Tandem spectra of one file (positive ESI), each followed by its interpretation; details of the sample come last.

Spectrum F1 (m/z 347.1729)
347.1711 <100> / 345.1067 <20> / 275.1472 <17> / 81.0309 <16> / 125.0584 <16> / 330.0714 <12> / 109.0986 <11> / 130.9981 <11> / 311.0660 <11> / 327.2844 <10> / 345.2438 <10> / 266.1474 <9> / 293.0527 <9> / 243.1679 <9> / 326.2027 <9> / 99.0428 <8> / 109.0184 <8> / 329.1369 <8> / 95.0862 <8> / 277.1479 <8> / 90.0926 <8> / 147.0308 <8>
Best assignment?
No confident match or formula. tR 423 s.

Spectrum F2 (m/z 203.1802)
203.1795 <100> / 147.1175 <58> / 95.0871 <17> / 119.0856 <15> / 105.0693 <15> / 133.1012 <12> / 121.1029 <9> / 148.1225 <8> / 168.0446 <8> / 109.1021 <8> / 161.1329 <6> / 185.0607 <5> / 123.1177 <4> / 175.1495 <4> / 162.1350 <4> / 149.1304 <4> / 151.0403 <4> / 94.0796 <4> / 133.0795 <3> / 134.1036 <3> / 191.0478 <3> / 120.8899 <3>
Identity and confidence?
Ion formula C15H23+; adduct and structure open. Confidence 0.98. tR 424 s.
Fragment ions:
  m/z 203.1795 C15H23+ precursor
  m/z 161.1329 C12H17+ loss of C3H6
  m/z 147.1175 C11H15+ loss of C4H8
  m/z 133.1012 C10H13+ loss of C5H10
  m/z 123.1177 C9H15+ loss of C6H8
  m/z 119.0856 C9H11+ loss of C6H12
  m/z 109.1021 C8H13+ loss of C7H10
  m/z 105.0693 C8H9+ loss of C7H14

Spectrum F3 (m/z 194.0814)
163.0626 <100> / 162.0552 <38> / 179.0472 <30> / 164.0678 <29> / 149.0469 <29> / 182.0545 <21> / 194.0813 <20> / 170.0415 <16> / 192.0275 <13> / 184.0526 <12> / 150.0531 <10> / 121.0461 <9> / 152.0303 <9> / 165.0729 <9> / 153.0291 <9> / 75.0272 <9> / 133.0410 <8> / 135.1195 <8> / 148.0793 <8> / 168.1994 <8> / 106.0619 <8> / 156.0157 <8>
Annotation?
Ion formula C10H12NO3+; adduct and structure open. Confidence 1.00. tR 430 s.
Fragment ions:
  m/z 194.0813 C10H12NO3+ precursor
  m/z 163.0626 C9H9NO2+•
  m/z 162.0552 C9H8NO2+ loss of CH4O
  m/z 149.0469 C8H7NO2+•
Candidates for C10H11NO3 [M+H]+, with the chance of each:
  Methyl 2-Acetamidobenzoate, COC(=O)c1ccccc1NC(C)=O (0.19)
  1-methoxy-1-azaspiro[4.5]deca-6,9-diene-2,8-dione, CON1C(=O)CCC12C=CC(=O)C=C2 (0.06)
  1-methoxy-1-azaspiro[4.5]deca-7,9-diene-2,6-dione, CON1C(=O)CCC12C=CC=CC2=O (0.05)
  not listed (0.70)

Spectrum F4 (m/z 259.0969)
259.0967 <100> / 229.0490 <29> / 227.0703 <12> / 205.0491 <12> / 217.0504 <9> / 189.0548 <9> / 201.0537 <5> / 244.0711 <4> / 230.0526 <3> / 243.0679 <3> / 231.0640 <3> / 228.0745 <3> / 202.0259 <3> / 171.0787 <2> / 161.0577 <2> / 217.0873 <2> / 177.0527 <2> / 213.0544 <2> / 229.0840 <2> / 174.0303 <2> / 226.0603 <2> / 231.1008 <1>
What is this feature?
Likely formula C15H14O4 ([M+H]+, ion C15H15O4+). Likely class: Coumarins and derivatives. Confidence 0.90. tR 432 s.
Fragment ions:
  m/z 259.0967 C15H15O4+ precursor
  m/z 231.1008 C14H15O3+ loss of CO
  m/z 229.0490 C13H9O4+ loss of C2H6
  m/z 227.0703 C14H11O3+ loss of CH4O
  m/z 217.0504 C12H9O4+ loss of C3H6
  m/z 213.0544 C13H9O3+ loss of C2H6O
  m/z 205.0491 C11H9O4+ loss of C4H6
  m/z 201.0537 C12H9O3+ loss of C3H6O
  m/z 189.0548 C11H9O3+ loss of C4H6O
Candidates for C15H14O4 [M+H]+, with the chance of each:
  Xanthoxyletin, COc1c2c(cc3oc(=O)ccc13)OC(C)(C)C=C2 (0.24)
  5-Methoxyseselin, COc1cc2c(c3oc(=O)ccc13)C=CC(C)(C)O2 (0.07)
  not listed (0.69)

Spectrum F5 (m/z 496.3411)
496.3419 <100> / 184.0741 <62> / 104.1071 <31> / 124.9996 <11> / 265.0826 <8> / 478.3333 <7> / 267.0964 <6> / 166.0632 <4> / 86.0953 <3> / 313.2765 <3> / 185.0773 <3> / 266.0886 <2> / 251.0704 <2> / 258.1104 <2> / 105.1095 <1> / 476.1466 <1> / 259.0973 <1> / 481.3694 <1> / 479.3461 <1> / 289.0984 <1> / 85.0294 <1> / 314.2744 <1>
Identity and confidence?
lysophosphatidylcholine; LPC 16:0; C24H50NO7P; [M+H]+. tR 435 s.
Fragment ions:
  m/z 496.3419 C24H51NO7P+ precursor
  m/z 265.0826 C10H18O6P+
  m/z 184.0741 C5H15NO4P+
  m/z 166.0632 C5H13NO3P+
  m/z 124.9996 C2H6O4P+
  m/z 104.1071 C5H14NO+

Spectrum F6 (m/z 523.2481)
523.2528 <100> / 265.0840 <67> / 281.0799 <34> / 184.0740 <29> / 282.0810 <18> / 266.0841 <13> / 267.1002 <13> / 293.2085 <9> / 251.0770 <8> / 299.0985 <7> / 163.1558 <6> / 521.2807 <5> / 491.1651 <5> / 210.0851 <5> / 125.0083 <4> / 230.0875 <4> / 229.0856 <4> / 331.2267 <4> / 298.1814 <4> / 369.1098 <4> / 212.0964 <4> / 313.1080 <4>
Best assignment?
Not annotated. tR 441 s.

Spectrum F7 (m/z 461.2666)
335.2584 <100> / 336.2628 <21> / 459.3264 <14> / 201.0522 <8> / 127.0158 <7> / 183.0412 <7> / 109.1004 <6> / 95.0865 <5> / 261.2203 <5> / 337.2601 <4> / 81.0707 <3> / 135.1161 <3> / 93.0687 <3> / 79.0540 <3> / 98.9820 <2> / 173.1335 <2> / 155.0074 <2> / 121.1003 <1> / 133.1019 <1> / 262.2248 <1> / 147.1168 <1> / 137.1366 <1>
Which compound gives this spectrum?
Likely formula C23H41O7P ([M+H]+, ion C23H42O7P+). Likely class: Glycerophospholipids. Confidence 0.98. tR 446 s.
Fragment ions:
  m/z 335.2584 C21H35O3+
  m/z 201.0522 C5H14O6P+
  m/z 183.0412 C5H12O5P+
  m/z 127.0158 C2H8O4P+
  m/z 109.1004 C8H13+
  m/z 95.0865 C7H11+
Candidates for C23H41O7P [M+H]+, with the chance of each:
  CCC=CCC=CCC=CCCCCCCCC(=O)OCC(O)COP(=O)(O)OCC (0.44)
  CCC=CCC=CCC=CCCCCCCCC(=O)OC(CO)COP(=O)(O)OCC (in silico) (0.04)
  not listed (0.52)

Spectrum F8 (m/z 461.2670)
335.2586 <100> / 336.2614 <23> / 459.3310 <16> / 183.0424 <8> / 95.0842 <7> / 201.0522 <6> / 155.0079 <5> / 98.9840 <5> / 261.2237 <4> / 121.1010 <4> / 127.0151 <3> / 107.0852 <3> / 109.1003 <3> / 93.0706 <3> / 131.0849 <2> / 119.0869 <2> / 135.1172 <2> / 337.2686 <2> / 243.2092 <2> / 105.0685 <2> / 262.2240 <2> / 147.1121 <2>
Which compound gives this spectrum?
Likely formula C23H41O7P ([M+H]+, ion C23H42O7P+). Confidence 0.98. tR 447 s.
Fragment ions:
  m/z 335.2586 C21H35O3+
  m/z 201.0522 C5H14O6P+
  m/z 183.0424 C5H12O5P+
  m/z 98.9840 H4O4P+
Candidates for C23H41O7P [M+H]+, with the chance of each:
  CCC=CCC=CCC=CCCCCCCCC(=O)OCC(O)COP(=O)(O)OCC (0.44)
  CCC=CCC=CCC=CCCCCCCCC(=O)OC(CO)COP(=O)(O)OCC (in silico) (0.04)
  not listed (0.52)

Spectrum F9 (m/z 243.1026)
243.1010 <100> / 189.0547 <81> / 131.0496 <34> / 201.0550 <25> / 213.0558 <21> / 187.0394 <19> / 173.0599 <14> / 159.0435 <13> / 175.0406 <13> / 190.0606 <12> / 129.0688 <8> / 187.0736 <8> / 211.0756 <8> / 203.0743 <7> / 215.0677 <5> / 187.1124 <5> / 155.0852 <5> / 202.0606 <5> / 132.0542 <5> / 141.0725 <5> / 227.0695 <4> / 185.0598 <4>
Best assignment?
Ion formula C15H15O3+; adduct and structure open. Confidence 1.00. tR 453 s.
Fragment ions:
  m/z 243.1010 C15H15O3+ precursor
  m/z 227.0695 C14H11O3+ loss of CH4
  m/z 211.0756 C14H11O2+ loss of CH4O
  m/z 201.0550 C12H9O3+ loss of C3H6
  m/z 189.0547 C11H9O3+ loss of C4H6
  m/z 187.1124 C13H15O+ loss of C2O2
  m/z 187.0394 C11H7O3+ loss of C4H8
  m/z 185.0598 C12H9O2+ loss of C3H6O
  m/z 173.0599 C11H9O2+ loss of C4H6O
  m/z 159.0435 C10H7O2+ loss of C5H8O
  m/z 155.0852 C12H11+ loss of C3H4O3
  m/z 131.0496 C9H7O+

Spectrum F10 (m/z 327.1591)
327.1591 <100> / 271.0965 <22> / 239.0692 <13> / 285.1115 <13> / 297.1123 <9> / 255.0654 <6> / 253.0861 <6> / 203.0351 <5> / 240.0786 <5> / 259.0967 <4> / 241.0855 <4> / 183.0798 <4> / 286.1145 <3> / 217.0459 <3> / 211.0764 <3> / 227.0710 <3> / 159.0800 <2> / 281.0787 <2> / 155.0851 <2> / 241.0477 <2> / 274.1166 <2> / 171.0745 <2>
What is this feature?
Likely formula C20H22O4 ([M+H]+, ion C20H23O4+). Confidence 0.96. tR 455 s.
Fragment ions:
  m/z 327.1591 C20H23O4+ precursor
  m/z 297.1123 C18H17O4+ loss of C2H6
  m/z 285.1115 C17H17O4+ loss of C3H6
  m/z 271.0965 C16H15O4+ loss of C4H8
  m/z 259.0967 C15H15O4+ loss of C5H8
  m/z 255.0654 C15H11O4+ loss of C5H12
  m/z 253.0861 C16H13O3+ loss of C4H10O
  m/z 241.0855 C15H13O3+ loss of C5H10O
  m/z 240.0786 C15H12O3+•
  m/z 227.0710 C14H11O3+
  m/z 211.0764 C14H11O2+
  m/z 183.0798 C13H11O+
  m/z 159.0800 C11H11O+
  m/z 155.0851 C12H11+
Candidates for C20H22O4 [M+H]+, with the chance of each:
  Dentatin, C=CC(C)(C)c1c2c(c(OC)c3ccc(=O)oc13)C=CC(C)(C)O2 (0.29)
  C=CC(C)(C)c1c(OC)c2c(c3ccc(=O)oc13)OC(C)(C)C=C2 (0.17)
  not listed (0.54)

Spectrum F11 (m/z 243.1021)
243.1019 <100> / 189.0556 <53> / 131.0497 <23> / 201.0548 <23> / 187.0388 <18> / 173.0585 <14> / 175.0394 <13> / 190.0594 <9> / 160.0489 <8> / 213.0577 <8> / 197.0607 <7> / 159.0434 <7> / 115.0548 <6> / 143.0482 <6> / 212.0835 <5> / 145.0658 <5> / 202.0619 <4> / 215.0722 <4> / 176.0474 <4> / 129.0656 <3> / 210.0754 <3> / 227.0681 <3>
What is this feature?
Ion formula C15H15O3+; adduct and structure open. Likely class: Coumarins and derivatives. Confidence 1.00. tR 455 s.
Fragment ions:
  m/z 243.1019 C15H15O3+ precursor
  m/z 201.0548 C12H9O3+ loss of C3H6
  m/z 197.0607 C13H9O2+ loss of C2H6O
  m/z 189.0556 C11H9O3+ loss of C4H6
  m/z 187.0388 C11H7O3+ loss of C4H8
  m/z 175.0394 C10H7O3+ loss of C5H8
  m/z 159.0434 C10H7O2+ loss of C5H8O
  m/z 145.0658 C10H9O+ loss of C5H6O2
  m/z 143.0482 C10H7O+
  m/z 131.0497 C9H7O+
  m/z 115.0548 C9H7+

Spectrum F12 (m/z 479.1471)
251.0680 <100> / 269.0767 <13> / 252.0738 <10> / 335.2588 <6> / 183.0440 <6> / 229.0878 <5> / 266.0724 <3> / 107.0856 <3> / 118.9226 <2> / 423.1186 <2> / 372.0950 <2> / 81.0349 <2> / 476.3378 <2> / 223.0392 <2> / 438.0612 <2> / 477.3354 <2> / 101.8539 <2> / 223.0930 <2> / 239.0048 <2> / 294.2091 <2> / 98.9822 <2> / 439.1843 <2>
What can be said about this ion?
Ion formula C28H24NaO6+; adduct and structure open. Confidence 0.99. tR 457 s.
Fragment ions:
  m/z 251.0680 C14H12NaO3+
  m/z 183.0440 C12H7O2+

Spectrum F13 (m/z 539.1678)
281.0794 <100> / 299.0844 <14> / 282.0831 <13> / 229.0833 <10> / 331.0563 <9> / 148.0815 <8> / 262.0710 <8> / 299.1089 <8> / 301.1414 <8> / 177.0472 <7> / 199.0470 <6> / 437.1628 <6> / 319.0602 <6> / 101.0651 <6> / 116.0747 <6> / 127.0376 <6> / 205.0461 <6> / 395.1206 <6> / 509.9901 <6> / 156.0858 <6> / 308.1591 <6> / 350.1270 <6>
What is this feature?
Ion formula C30H28NaO8+; adduct and structure open. Confidence 0.97. tR 460 s.
Fragment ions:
  m/z 319.0602 C19H11O5+
  m/z 281.0794 C15H14NaO4+
  m/z 229.0833 C12H14NaO3+

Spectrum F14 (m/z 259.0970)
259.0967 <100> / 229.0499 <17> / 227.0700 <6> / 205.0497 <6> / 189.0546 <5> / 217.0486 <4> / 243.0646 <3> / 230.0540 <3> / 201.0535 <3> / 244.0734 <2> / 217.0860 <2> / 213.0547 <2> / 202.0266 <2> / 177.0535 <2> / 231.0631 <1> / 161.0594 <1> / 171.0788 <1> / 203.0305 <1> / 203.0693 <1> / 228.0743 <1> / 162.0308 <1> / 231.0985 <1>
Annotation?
Ion formula C15H15O4+; adduct and structure open. Likely class: Coumarins and derivatives. Confidence 1.00. tR 463 s.
Fragment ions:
  m/z 259.0967 C15H15O4+ precursor
  m/z 244.0734 C14H12O4+•
  m/z 243.0646 C14H11O4+ loss of CH4
  m/z 229.0499 C13H9O4+ loss of C2H6
  m/z 227.0700 C14H11O3+ loss of CH4O
  m/z 217.0860 C13H13O3+ loss of C2H2O
  m/z 217.0486 C12H9O4+ loss of C3H6
  m/z 213.0547 C13H9O3+ loss of C2H6O
  m/z 205.0497 C11H9O4+ loss of C4H6
  m/z 203.0693 C12H11O3+ loss of C3H4O
  m/z 202.0266 C11H6O4+•
  m/z 189.0546 C11H9O3+ loss of C4H6O
  m/z 161.0594 C10H9O2+ loss of C5H6O2

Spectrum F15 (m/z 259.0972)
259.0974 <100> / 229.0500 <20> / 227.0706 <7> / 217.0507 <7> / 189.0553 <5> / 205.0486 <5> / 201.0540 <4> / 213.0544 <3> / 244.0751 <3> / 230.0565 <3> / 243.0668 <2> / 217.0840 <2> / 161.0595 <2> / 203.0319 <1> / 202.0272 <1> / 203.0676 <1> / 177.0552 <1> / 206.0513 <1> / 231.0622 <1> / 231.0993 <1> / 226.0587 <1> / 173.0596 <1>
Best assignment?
Likely formula C15H14O4 ([M+H]+, ion C15H15O4+). Likely class: Coumarins and derivatives. Confidence 0.91. tR 465 s.
Fragment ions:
  m/z 259.0974 C15H15O4+ precursor
  m/z 230.0565 C13H10O4+•
  m/z 229.0500 C13H9O4+ loss of C2H6
  m/z 227.0706 C14H11O3+ loss of CH4O
  m/z 213.0544 C13H9O3+ loss of C2H6O
  m/z 205.0486 C11H9O4+ loss of C4H6
  m/z 201.0540 C12H9O3+ loss of C3H6O
  m/z 189.0553 C11H9O3+ loss of C4H6O
  m/z 177.0552 C10H9O3+ loss of C5H6O
  m/z 173.0596 C11H9O2+ loss of C4H6O2
  m/z 161.0595 C10H9O2+ loss of C5H6O2
Candidates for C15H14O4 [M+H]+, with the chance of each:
  Xanthoxyletin, COc1c2c(cc3oc(=O)ccc13)OC(C)(C)C=C2 (0.24)
  5-Methoxyseselin, COc1cc2c(c3oc(=O)ccc13)C=CC(C)(C)O2 (0.07)
  not listed (0.69)

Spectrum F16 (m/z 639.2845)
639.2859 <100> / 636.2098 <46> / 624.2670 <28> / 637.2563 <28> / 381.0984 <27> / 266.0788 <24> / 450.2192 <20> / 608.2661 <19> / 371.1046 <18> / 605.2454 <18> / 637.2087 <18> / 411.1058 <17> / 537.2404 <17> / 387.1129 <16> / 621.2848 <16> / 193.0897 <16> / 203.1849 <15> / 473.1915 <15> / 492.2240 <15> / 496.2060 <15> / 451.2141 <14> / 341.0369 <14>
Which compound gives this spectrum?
Unassigned. tR 465 s.

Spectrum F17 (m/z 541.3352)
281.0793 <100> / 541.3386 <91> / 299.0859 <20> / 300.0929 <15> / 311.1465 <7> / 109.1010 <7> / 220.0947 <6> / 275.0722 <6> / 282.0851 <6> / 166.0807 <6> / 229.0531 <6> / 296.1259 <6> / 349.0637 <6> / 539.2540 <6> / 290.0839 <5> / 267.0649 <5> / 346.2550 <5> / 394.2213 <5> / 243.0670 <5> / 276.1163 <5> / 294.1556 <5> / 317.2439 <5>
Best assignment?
Unassigned. tR 473 s.

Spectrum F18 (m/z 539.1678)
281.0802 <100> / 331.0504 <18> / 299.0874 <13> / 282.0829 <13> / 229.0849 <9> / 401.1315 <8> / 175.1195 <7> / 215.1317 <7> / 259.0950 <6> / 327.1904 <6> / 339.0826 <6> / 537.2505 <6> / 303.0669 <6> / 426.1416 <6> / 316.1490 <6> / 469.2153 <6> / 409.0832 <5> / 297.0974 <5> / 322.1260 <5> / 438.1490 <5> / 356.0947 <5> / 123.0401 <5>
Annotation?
Ion formula C30H28NaO8+; adduct and structure open. Confidence 0.99. tR 479 s.
Fragment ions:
  m/z 297.0974 C14H17O7+
  m/z 281.0802 C17H13O4+
  m/z 259.0950 C13H16NaO4+

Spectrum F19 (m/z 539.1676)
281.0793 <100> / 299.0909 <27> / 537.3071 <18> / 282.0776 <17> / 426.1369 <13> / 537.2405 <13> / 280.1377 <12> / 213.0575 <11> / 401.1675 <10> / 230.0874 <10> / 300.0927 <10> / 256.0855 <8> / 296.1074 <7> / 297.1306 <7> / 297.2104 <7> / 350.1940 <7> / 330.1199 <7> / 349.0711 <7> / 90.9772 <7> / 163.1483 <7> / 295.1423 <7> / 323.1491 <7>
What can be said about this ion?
Ion formula C30H28NaO8+; adduct and structure open. Confidence 0.93. tR 480 s.
Fragment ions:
  m/z 349.0711 C20H13O6+
  m/z 299.0909 C17H15O5+
  m/z 281.0793 C15H14NaO4+
  m/z 163.1483 C12H19+

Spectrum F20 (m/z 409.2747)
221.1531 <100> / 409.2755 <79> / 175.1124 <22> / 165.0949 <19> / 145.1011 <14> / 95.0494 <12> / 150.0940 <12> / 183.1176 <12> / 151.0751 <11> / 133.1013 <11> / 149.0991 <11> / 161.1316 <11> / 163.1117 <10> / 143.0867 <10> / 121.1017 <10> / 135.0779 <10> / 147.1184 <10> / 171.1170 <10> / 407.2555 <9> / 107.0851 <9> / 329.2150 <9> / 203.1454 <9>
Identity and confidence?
Ion formula C27H37O3+; adduct and structure open. Confidence 0.93. tR 489 s.
Fragment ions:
  m/z 409.2755 C27H37O3+ precursor
  m/z 221.1531 C14H21O2+
  m/z 183.1176 C14H15+
  m/z 175.1124 C12H15O+
  m/z 171.1170 C13H15+
  m/z 163.1117 C11H15O+
  m/z 161.1316 C12H17+
  m/z 151.0751 C9H11O2+
  m/z 145.1011 C11H13+
  m/z 133.1013 C10H13+
  m/z 121.1017 C9H13+
  m/z 107.0851 C8H11+
  m/z 95.0494 C6H7O+

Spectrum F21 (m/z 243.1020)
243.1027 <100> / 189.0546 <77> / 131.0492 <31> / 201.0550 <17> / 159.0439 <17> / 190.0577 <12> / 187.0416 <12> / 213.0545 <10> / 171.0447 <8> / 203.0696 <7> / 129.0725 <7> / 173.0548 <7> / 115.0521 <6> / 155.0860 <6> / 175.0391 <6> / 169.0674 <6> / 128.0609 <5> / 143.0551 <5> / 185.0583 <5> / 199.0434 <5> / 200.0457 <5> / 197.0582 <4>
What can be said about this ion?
Ion formula C15H15O3+; adduct and structure open. Confidence 1.00. tR 489 s.
Fragment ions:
  m/z 243.1027 C15H15O3+ precursor
  m/z 213.0545 C13H9O3+ loss of C2H6
  m/z 203.0696 C12H11O3+ loss of C3H4
  m/z 201.0550 C12H9O3+ loss of C3H6
  m/z 189.0546 C11H9O3+ loss of C4H6
  m/z 175.0391 C10H7O3+ loss of C5H8
  m/z 171.0447 C11H7O2+ loss of C4H8O
  m/z 159.0439 C10H7O2+ loss of C5H8O
  m/z 155.0860 C12H11+ loss of C3H4O3
  m/z 131.0492 C9H7O+

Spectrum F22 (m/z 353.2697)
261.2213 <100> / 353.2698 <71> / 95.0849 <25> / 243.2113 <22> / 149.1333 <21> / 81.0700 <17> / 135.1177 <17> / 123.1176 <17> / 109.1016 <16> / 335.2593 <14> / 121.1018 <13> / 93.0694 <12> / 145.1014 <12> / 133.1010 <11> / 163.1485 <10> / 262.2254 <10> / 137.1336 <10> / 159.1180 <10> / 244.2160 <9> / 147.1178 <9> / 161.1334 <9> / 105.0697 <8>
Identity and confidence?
Likely formula C21H36O4 ([M+H]+, ion C21H37O4+). Confidence 0.99. tR 491 s.
Fragment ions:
  m/z 353.2698 C21H37O4+ precursor
  m/z 335.2593 C21H35O3+ loss of H2O
  m/z 261.2213 C18H29O+ loss of C3H8O3
  m/z 243.2113 C18H27+
  m/z 163.1485 C12H19+
  m/z 161.1334 C12H17+
  m/z 149.1333 C11H17+
  m/z 147.1178 C11H15+
  m/z 145.1014 C11H13+
  m/z 135.1177 C10H15+
  m/z 133.1010 C10H13+
  m/z 123.1176 C9H15+
  m/z 121.1018 C9H13+
  m/z 109.1016 C8H13+
  m/z 105.0697 C8H9+
  m/z 95.0849 C7H11+
  m/z 93.0694 C7H9+
  m/z 81.0700 C6H9+

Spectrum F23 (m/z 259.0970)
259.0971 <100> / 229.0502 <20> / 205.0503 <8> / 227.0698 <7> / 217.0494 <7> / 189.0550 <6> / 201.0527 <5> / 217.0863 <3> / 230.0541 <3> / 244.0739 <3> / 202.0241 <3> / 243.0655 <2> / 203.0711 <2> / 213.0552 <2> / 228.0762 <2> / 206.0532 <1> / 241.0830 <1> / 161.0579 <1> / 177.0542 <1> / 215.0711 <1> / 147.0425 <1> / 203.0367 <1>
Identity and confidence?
Likely formula C15H14O4 ([M+H]+, ion C15H15O4+). Likely class: Coumarins and derivatives. Confidence 0.90. tR 495 s.
Fragment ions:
  m/z 259.0971 C15H15O4+ precursor
  m/z 244.0739 C14H12O4+•
  m/z 243.0655 C14H11O4+ loss of CH4
  m/z 229.0502 C13H9O4+ loss of C2H6
  m/z 227.0698 C14H11O3+ loss of CH4O
  m/z 217.0863 C13H13O3+ loss of C2H2O
  m/z 217.0494 C12H9O4+ loss of C3H6
  m/z 215.0711 C13H11O3+ loss of C2H4O
  m/z 213.0552 C13H9O3+ loss of C2H6O
  m/z 205.0503 C11H9O4+ loss of C4H6
  m/z 203.0711 C12H11O3+ loss of C3H4O
  m/z 189.0550 C11H9O3+ loss of C4H6O
  m/z 177.0542 C10H9O3+ loss of C5H6O
Candidates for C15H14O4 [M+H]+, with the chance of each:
  Xanthoxyletin, COc1c2c(cc3oc(=O)ccc13)OC(C)(C)C=C2 (0.24)
  5-Methoxyseselin, COc1cc2c(c3oc(=O)ccc13)C=CC(C)(C)O2 (0.07)
  not listed (0.69)

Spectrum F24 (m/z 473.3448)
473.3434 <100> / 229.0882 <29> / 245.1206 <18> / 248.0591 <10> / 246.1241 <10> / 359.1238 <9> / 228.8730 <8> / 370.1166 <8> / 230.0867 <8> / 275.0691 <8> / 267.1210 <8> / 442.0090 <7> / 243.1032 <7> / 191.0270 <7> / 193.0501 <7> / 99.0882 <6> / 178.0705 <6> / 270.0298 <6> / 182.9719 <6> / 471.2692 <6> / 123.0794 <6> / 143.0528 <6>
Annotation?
No confident match or formula. tR 503 s.

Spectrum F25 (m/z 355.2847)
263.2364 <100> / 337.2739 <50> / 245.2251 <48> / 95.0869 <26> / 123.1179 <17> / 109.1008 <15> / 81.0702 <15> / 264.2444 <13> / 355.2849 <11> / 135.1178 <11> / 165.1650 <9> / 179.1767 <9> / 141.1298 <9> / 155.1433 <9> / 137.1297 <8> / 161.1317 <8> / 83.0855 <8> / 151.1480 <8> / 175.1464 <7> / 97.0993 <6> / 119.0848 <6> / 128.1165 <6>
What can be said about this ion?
Likely formula C21H38O4 ([M+H]+, ion C21H39O4+). Likely class: Fatty Acyls. Confidence 0.95. tR 519 s.
Fragment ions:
  m/z 355.2849 C21H39O4+ precursor
  m/z 337.2739 C21H37O3+ loss of H2O
  m/z 263.2364 C18H31O+ loss of C3H8O3
  m/z 161.1317 C12H17+
  m/z 155.1433 C10H19O+
  m/z 151.1480 C11H19+
  m/z 135.1178 C10H15+
  m/z 119.0848 C9H11+
  m/z 109.1008 C8H13+
  m/z 83.0855 C6H11+
  m/z 81.0702 C6H9+

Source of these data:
Species: Citrus sinensis
MS platform: maXis 4G
Study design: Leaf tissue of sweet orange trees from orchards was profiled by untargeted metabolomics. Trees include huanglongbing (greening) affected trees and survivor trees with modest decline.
Preparation in this study: Leaves extracted with ethanol; LC-MS on a maXis 4G QTOF mass spectrometer.
Sample: method: maXis 4G LC-MS; extract: ethanol; material: leaf
Study: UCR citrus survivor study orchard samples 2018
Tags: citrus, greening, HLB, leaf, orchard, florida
